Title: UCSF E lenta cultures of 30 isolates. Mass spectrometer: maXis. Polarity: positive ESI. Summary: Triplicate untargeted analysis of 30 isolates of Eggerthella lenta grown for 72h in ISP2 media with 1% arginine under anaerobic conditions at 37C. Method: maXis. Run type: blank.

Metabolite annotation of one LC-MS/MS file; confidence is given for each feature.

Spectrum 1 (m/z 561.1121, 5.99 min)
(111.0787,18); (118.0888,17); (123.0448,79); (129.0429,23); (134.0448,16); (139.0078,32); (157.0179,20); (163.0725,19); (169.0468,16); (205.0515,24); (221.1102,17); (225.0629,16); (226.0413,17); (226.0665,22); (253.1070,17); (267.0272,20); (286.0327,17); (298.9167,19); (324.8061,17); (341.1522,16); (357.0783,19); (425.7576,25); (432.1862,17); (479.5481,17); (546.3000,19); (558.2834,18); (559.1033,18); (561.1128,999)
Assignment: Unassigned.

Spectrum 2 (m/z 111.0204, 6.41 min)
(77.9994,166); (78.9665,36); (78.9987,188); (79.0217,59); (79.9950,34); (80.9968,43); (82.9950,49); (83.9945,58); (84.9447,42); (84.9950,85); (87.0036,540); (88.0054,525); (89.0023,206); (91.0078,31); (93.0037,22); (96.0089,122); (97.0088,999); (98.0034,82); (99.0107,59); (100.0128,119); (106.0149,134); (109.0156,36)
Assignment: Not annotated.

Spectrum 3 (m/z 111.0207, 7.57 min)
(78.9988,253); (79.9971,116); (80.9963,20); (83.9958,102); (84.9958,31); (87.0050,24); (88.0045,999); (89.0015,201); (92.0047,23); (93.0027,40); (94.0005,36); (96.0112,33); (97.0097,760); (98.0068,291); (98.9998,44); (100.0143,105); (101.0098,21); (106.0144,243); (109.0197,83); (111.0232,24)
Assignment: Unknown.

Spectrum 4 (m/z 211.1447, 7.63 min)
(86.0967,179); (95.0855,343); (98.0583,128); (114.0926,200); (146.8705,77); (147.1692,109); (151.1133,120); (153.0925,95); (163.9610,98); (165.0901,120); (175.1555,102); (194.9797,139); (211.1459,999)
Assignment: Ion formula C11H19N2O2+; adduct and structure open.
Peak assignments: 86.0967: C5H12N+; 95.0855: C7H11+; 114.0926: C6H12NO+ (loss of C5H7NO); 151.1133: C10H15O+ (loss of CH4N2O); 153.0925: C9H13O2+ (loss of C2H6N2); 211.1459: C11H19N2O2+ precursor

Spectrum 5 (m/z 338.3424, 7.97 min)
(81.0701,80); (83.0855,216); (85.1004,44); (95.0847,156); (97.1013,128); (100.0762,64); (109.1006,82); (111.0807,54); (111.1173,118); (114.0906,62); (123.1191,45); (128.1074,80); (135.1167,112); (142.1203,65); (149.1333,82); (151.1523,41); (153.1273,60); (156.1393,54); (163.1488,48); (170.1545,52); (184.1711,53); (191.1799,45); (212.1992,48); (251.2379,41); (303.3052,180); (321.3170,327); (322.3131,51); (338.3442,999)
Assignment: Ion C22H44NO+, likely [M+H]+ of C22H43NO; structure open. Likely class: Fatty Acyls.
Peak assignments: 81.0701: C6H9+; 83.0855: C6H11+; 85.1004: C6H13+; 97.1013: C7H13+; 100.0762: C5H10NO+; 109.1006: C8H13+; 111.0807: C7H11O+; 111.1173: C8H15+; 128.1074: C7H14NO+; 135.1167: C10H15+; 149.1333: C11H17+; 153.1273: C10H17O+; 156.1393: C9H18NO+; 163.1488: C12H19+; 170.1545: C10H20NO+; 184.1711: C11H22NO+; 251.2379: C17H31O+ (loss of C5H13N); 303.3052: C22H39+ (loss of H2O + NH3); 321.3170: C22H41O+ (loss of NH3); 322.3131: C21H40NO+ (loss of CH4); 338.3442: C22H44NO+ precursor
